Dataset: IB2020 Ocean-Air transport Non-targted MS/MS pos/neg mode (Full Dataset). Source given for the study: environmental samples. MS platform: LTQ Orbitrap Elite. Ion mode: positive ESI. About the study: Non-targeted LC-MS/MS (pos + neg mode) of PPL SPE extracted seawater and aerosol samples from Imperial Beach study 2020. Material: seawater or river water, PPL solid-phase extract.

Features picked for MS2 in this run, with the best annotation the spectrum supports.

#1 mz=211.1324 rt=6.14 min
107.0848=4 (C8H11+)
109.1006=3
113.0592=2
115.0747=5 (C6H11O2+)
119.0849=5 (C9H11+)
121.1006=3
123.0798=9 (C8H11O+)
123.1162=5 (C9H15+)
133.1003=2
147.1162=27 (C11H15+)
149.1319=3
151.1110=100 (C10H15O+)
165.1267=12 (C11H17O+)
175.1110=13 (C12H15O+)
183.1159=2
193.1215=35 (C12H17O2+)
211.1321=24 (C12H19O3+ (precursor))
What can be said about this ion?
Ion C12H19O3+, likely [M+H]+ of C12H18O3; structure open. Estimated probability 0.89.
Possible structures for C12H18O3 [M+H]+ (probability): Jasmonic acid, CCC=CCC1C(=O)CCC1CC(=O)O (0.21); CCCc1oc(CCC(=O)O)c(C)c1C (in silico) (0.09); something else (0.70)

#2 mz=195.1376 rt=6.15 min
57.0340=1
85.0644=1
89.0592=2
93.0693=1
99.0436=1
107.0850=2 (C8H11+)
109.0642=2 (C7H9O+)
109.1005=1
111.0799=3 (C7H11O+)
119.0849=2 (C9H11+)
121.1007=21 (C9H13+)
123.0799=1
133.0855=1
135.0800=3 (C9H11O+)
135.1164=6 (C10H15+)
137.0956=29 (C9H13O+)
139.1114=1
149.0957=2 (C10H13O+)
149.1320=6 (C11H17+)
153.0903=2 (C9H13O2+)
153.1268=2 (C10H17O+)
159.1163=5 (C12H15+)
167.0845=1
177.0907=1
177.1268=35 (C12H17O+)
180.0919=1
195.1363=100 (C12H19O2+ (precursor))
What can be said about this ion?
Composition C12H19O2+; not identified further. Estimated probability 1.00.

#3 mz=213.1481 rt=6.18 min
109.0639=5 (C7H9O+)
109.1012=4
121.1005=15 (C9H13+)
139.1111=5 (C9H15O+)
149.1318=15 (C11H17+)
153.0908=4 (C9H13O2+)
157.1004=11
167.1423=58 (C11H19O+)
171.0791=5
171.1160=8
177.0903=4
177.1268=33 (C12H17O+)
185.0581=4
185.0953=13
185.1314=9
195.0798=4
195.1012=4
195.1372=100 (C12H19O2+)
198.1027=4
213.1457=41 (C12H21O3+ (precursor))
Best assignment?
Composition C12H21O3+; not identified further. Estimated probability 1.00.

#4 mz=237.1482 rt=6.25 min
110.0719=4
127.0746=5 (C7H11O2+)
135.0797=5 (C9H11O+)
137.0954=11 (C9H13O+)
149.0951=5 (C10H13O+)
153.0901=7 (C9H13O2+)
159.1159=8 (C12H15+)
161.0957=4 (C11H13O+)
163.0744=4 (C10H11O2+)
173.1319=5 (C13H17+)
177.0900=10 (C11H13O2+)
177.1266=16 (C12H17O+)
179.1058=50 (C11H15O2+)
191.1056=8 (C12H15O2+)
191.1422=10 (C13H19O+)
195.1156=5
195.1373=6 (C12H19O2+)
201.1263=5 (C14H17O+)
209.0965=4
209.1314=8
219.0992=7
219.1368=25 (C14H19O2+)
225.0638=4
237.1466=100 (C14H21O3+ (precursor))
Identity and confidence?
Composition C14H21O3+; not identified further. Estimated probability 1.00.

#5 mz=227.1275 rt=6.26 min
97.0640=5 (C6H9O+)
100.1112=5
109.0641=20 (C7H9O+)
111.0434=6 (C6H7O2+)
113.0591=17 (C6H9O2+)
121.1005=30 (C9H13+)
123.0798=100 (C8H11O+)
135.0798=20 (C9H11O+)
139.1110=13 (C9H15O+)
141.0903=4 (C8H13O2+)
145.1004=7 (C11H13+)
147.1165=4
149.0954=42 (C10H13O+)
157.1007=6
163.1111=30 (C11H15O+)
167.1059=21 (C10H15O2+)
169.0852=87 (C9H13O3+)
171.0797=6
171.1160=7
173.0952=10 (C12H13O+)
181.0996=5
181.1221=7 (C11H17O2+)
183.1165=4
185.0957=8
185.1169=4 (C10H17O3+)
185.1321=5
191.1058=34 (C12H15O2+)
199.0740=5
199.1106=17
199.1474=6
209.0964=6
209.1168=16 (C12H17O3+)
209.1325=6
209.1513=41
212.1197=3
227.1261=21 (C12H19O4+ (precursor))
Identity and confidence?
Ion C12H19O4+, likely [M+H]+ of C12H18O4; structure open. Estimated probability 0.96.

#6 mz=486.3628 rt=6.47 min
57.0335=6 (C3H5O+)
57.0752=3
59.0486=83 (C3H7O+)
99.0796=6 (C6H11O+)
101.0591=4 (C5H9O2+)
101.0952=6 (C6H13O+)
103.0747=58 (C5H11O2+)
115.0746=15 (C6H11O2+)
117.0902=100 (C6H13O2+)
144.9859=4
161.1166=26 (C8H17O3+)
175.1319=30 (C9H19O3+)
219.1572=10 (C11H23O4+)
233.9100=4
237.1685=7 (C11H25O5+)
295.0399=4
315.0977=4
331.2102=6
354.7409=4
392.0044=4
442.2235=4
454.1768=4
479.9914=4
Which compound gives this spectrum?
Ion C23H52NO9+, likely [M+NH4]+ of C23H48O9; structure open. Class: Organooxygen compounds. Estimated probability 0.94.
Possible structures for C23H48O9 [M+NH4]+ (probability): CC(O)COC(C)COC(C)COC(C)COC(C)COC(C)COC(C)COCCO (in silico) (0.09); CC(CO)OCC(C)OCC(C)OCC(C)OCC(C)OCC(C)OCC(C)OCCO (in silico) (0.03); something else (0.88)

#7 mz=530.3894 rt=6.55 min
59.0487=69 (C3H7O+)
64.9764=2
87.0431=3
89.0590=24 (C4H9O2+)
99.0797=5 (C6H11O+)
101.0591=14 (C5H9O2+)
101.0953=3
103.0747=100 (C5H11O2+)
115.0748=12 (C6H11O2+)
117.0903=45 (C6H13O2+)
131.0702=2
135.1010=4
147.1010=17 (C7H15O3+)
159.1011=2
161.1166=39 (C8H17O3+)
175.1320=10 (C9H19O3+)
183.9310=2
205.1423=8 (C10H21O4+)
219.1579=9 (C11H23O4+)
233.1724=2
241.8405=2
257.1285=2
272.2628=2
284.1126=2
290.2772=2
339.0140=3
348.4160=2
375.2349=3
376.7539=2
494.2154=3
What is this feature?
Ion C25H56NO10+, likely [M+NH4]+ of C25H52O10; structure open. Class: Organooxygen compounds. Estimated probability 0.93.
Possible structures for C25H52O10 [M+NH4]+ (probability): CC(CO)OCC(C)OCC(C)OCC(C)OCC(C)OCC(C)OCC(C)OCCOCCO (in silico) (0.13); something else (0.87)

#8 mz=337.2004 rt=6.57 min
97.0279=11 (C5H5O2+)
129.0541=5 (C6H9O3+)
151.0748=16 (C9H11O2+)
189.1268=5 (C13H17O+)
191.1423=4 (C13H19O+)
207.1371=8 (C13H19O2+)
209.1526=2
231.1371=2
235.1320=75 (C14H19O3+)
236.1350=2
249.1109=3
281.1369=2
287.1629=2
305.1735=12 (C18H25O4+)
319.1894=5 (C19H27O4+)
337.1996=100 (C19H29O5+ (precursor))
Annotation?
Composition C19H29O5+; not identified further. Estimated probability 1.00.

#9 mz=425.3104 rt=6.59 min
57.0337=7 (C3H5O+)
59.0487=100 (C3H7O+)
81.0697=3
97.0645=3
99.0799=8 (C6H11O+)
101.0955=5
109.0645=2
115.0748=12 (C6H11O2+)
117.0904=93 (C6H13O2+)
121.1011=2
133.1009=2
157.1222=3
175.1321=16 (C9H19O3+)
187.1111=2
189.0911=3
231.1387=3
233.1737=6 (C12H25O4+)
234.1124=8
333.1838=2
379.1896=3
379.2272=2
388.2019=2
389.1550=2
389.1983=4
407.1829=4
407.2198=2
408.1969=3
Annotation?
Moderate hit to PPG (7), CC(O)COC(C)COC(C)COC(C)COC(C)COC(C)COC(C)CO; C21H44O8 as [M+H]+. The formula is firmer than the structure. Belongs to Organooxygen compounds.

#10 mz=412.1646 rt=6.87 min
86.9971=1
91.0533=2 (C7H7+ benzyl/tropylium)
107.0484=15 (C7H7O+ hydroxybenzyl)
200.0796=2
261.0997=4
278.1273=55 (C17H16N3O+ (piece *Nc1ncc(-c2ccc(O)cc2)nc1Cc1ccccc1))
288.1127=9 (C18H14N3O+)
394.1600=5
394.2037=2
412.1644=100 (C25H22N3O3+ (precursor))
Which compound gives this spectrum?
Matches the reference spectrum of Coelenteramide. Formula C25H21N3O3, ion [M+H]+, structure c1cc(O)ccc1-c1cnc(NC(=O)Cc2ccc(O)cc2)c(Cc2ccccc2)n1. Class: Benzenoids / Benzene and substituted derivatives.

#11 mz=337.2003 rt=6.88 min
97.0277=6 (C5H5O2+)
123.0797=2
129.0538=3 (C6H9O3+)
151.0746=11 (C9H11O2+)
161.0951=1
179.1056=1
189.1264=4 (C13H17O+)
191.1410=1
207.1369=5 (C13H19O2+)
209.1523=1
213.1261=1
217.1196=2
231.1364=1
235.1317=50 (C14H19O3+)
249.1104=2 (C14H17O4+)
273.1850=1
277.1395=2
277.1785=2
281.1360=2
287.1618=2 (C18H23O3+)
301.1779=1
305.1731=9 (C18H25O4+)
319.1536=2
319.1883=5 (C19H27O4+)
337.1985=100 (C19H29O5+ (precursor))
What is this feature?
Composition C19H29O5+; not identified further. Estimated probability 1.00.

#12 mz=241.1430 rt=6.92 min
109.0642=26 (C7H9O+)
113.0591=20 (C6H9O2+)
121.1005=30 (C9H13+)
123.0798=100 (C8H11O+)
123.1164=7 (C9H15+)
127.0748=18 (C7H11O2+)
135.1160=7 (C10H15+)
139.1108=10 (C9H15O+)
141.0905=12 (C8H13O2+)
145.1005=7 (C11H13+)
147.0796=7 (C10H11O+)
149.0954=38 (C10H13O+)
163.1109=34 (C11H15O+)
171.1165=7
173.0947=14 (C12H13O+)
177.1269=9 (C12H17O+)
181.0847=7 (C10H13O3+)
181.1004=7
181.1223=11 (C11H17O2+)
183.1009=94 (C10H15O3+)
185.0949=15
185.1318=7
191.1059=30 (C12H15O2+)
195.1153=16
197.0956=7
197.1317=7
199.1109=22
205.1217=17 (C13H17O2+)
209.1162=36 (C12H17O3+)
213.0892=13
213.1260=26
213.1625=8
223.1105=24
223.1316=17 (C13H19O3+)
223.1478=7
226.0977=8
Identity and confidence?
Ion C13H21O4+, likely [M+H]+ of C13H20O4; structure open. Estimated probability 0.87.

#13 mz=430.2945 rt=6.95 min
81.0329=8 (C5H5O+)
93.0693=9 (C7H9+)
94.0646=5 (C6H8N+)
95.0486=16 (C6H7O+)
95.0850=6 (C7H11+)
96.0802=100 (C6H10N+)
97.0834=6
107.0849=9 (C8H11+)
108.0802=5 (C7H10N+)
109.0642=16 (C7H9O+)
109.1006=9 (C8H13+)
112.0751=81 (C6H10NO+)
113.0783=5
119.0849=7 (C9H11+)
121.0642=12 (C8H9O+)
121.1005=10 (C9H13+)
124.0751=9 (C7H10NO+)
126.0907=14 (C7H12NO+)
133.1008=6 (C10H13+)
135.0798=7 (C9H11O+)
135.1161=5 (C10H15+)
142.0857=9 (C7H12NO2+)
145.1007=6 (C11H13+)
147.1162=7 (C11H15+)
149.0954=4
159.1161=6 (C12H15+)
161.1319=6 (C12H17+)
163.1110=5 (C11H15O+)
187.1474=5 (C14H19+)
192.1010=7 (C11H14NO2+)
205.1578=5 (C14H21O+)
269.1889=4 (C19H25O+)
336.2520=8 (C20H34NO3+)
394.2717=6 (C26H36NO2+)
412.2832=7 (C26H38NO3+)
430.2932=83 (C26H40NO4+ (precursor))
Annotation?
Composition C26H40NO4+; not identified further. Estimated probability 1.00.

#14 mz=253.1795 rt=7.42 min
83.0850=2
85.0278=5 (C4H5O2+)
85.0643=2
95.0849=3
107.0849=4 (C8H11+)
109.0642=6 (C7H9O+)
109.1005=21 (C8H13+)
111.0798=3
119.0849=3 (C9H11+)
121.1005=13 (C9H13+)
123.1161=3 (C9H15+)
125.0957=2
133.1003=2
135.1162=5 (C10H15+)
137.0954=13 (C9H13O+)
139.1111=5 (C9H15O+)
149.1318=85 (C11H17+)
151.1474=5 (C11H19+)
153.1266=6 (C10H17O+)
159.1161=16 (C12H15+)
167.1422=21 (C11H19O+)
175.1473=3
177.1266=45 (C12H17O+)
193.1577=5 (C13H21O+)
195.1371=20 (C12H19O2+)
199.1475=2
213.1478=2
217.1576=8 (C15H21O+)
235.1334=2
235.1681=10 (C15H23O2+)
253.1784=100 (C15H25O3+ (precursor))
What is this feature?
Ion C15H25O3+, likely [M+H]+ of C15H24O3; structure open. Estimated probability 0.88.

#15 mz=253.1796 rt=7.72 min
83.0849=6 (C6H11+)
95.0848=3 (C7H11+)
99.0798=4 (C6H11O+)
107.0848=13 (C8H11+)
109.1005=8 (C8H13+)
111.0433=8 (C6H7O2+)
111.0797=10 (C7H11O+)
113.0591=6
119.0848=4 (C9H11+)
121.1006=7 (C9H13+)
123.0796=5 (C8H11O+)
123.1162=6 (C9H15+)
125.0953=23 (C8H13O+)
127.1109=5
133.1003=6 (C10H13+)
135.0797=19 (C9H11O+)
135.1162=4 (C10H15+)
137.0953=13 (C9H13O+)
139.1107=3 (C9H15O+)
149.1317=8 (C11H17+)
151.1111=5 (C10H15O+)
159.1160=22 (C12H15+)
173.1316=7 (C13H17+)
175.1108=8 (C12H15O+)
175.1472=35 (C13H19+)
177.1265=29 (C12H17O+)
182.0144=3
189.1628=9
193.1215=43
193.1576=49 (C13H21O+)
195.1363=3
199.1470=8
207.1725=5 (C14H23O+)
217.1576=100 (C15H21O+)
235.1680=55 (C15H23O2+)
253.1771=80 (C15H25O3+ (precursor))
Which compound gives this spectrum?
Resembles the [M+H-H2O]+ spectrum of 5-hydroxyculmorin (CC1(C)C(O)CCC2(C)C3C(O)CC2(C)C(O)C31, m/z 237.1849); the precursor differs by +O. (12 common, 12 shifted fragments) That gives C15H25O3+. Treat the relationship as a lead only.

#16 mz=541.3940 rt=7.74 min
57.0335=5 (C3H5O+)
59.0486=88 (C3H7O+)
73.0682=3
98.8650=4
101.0951=3 (C6H13O+)
105.8711=3
115.0747=9 (C6H11O2+)
117.0902=100 (C6H13O2+)
161.1322=3
175.1321=21 (C9H19O3+)
226.0956=3
244.9339=3
314.9812=3
354.3683=3
355.2316=3
480.2823=3
523.2582=7
Which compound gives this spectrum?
Tentative: PPG (9) (C27H56O10, [M+H]+), CC(O)COC(C)COC(C)COC(C)COC(C)COC(C)COC(C)COC(C)COC(C)CO, or a close isomer. Compound class: Organic oxygen compounds > Organooxygen compounds.

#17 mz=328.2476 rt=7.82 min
95.0850=2
98.0959=2
99.0799=3
123.0800=3 (C8H11O+)
135.1164=5 (C10H15+)
140.1065=29 (C8H14NO+)
141.0905=7
141.1099=2
153.1270=2
158.1170=100 (C8H16NO2+)
159.1205=7
176.1275=80 (C8H18NO3+)
177.1310=6
310.2367=13 (C18H32NO3+)
311.2418=2
328.2472=20 (C18H34NO4+ (precursor))
Which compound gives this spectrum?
C18H33NO4, [M+H]+, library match (level 2). SMILES CC(C)CC1NC(=O)CCCCCCCC(C)OC(=O)CC1O

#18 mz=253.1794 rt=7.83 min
83.0828=4
107.0827=11
107.0900=2
109.0984=5
111.0412=6
111.0777=7
113.0571=3
119.0828=3
121.0985=6
123.0779=2
123.1143=4
125.0935=17
127.1090=5
133.1003=5 (C10H13+)
135.0796=21 (C9H11O+)
135.1158=3 (C10H15+)
137.0953=11 (C9H13O+)
139.1111=3 (C9H15O+)
149.1316=6 (C11H17+)
151.1108=5 (C10H15O+)
159.1159=18 (C12H15+)
161.0946=3
173.1314=7 (C13H17+)
175.1107=9 (C12H15O+)
175.1472=25 (C13H19+)
177.1263=30 (C12H17O+)
182.0137=2
189.1627=8
193.1577=43 (C13H21O+)
199.1472=10
211.1113=2
217.1575=100 (C15H21O+)
221.9782=3
235.1337=4
235.1679=46 (C15H23O2+)
253.1808=21 (C15H25O3+ (precursor))
What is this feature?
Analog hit: 5-hydroxyculmorin | CC1(C)C(O)CCC2(C)C3C(O)CC2(C)C(O)C31 | [M+H-H2O]+ | delta +15.9949 | +O. (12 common, 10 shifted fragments) Ion formula C15H25O3+. The link is tentative.
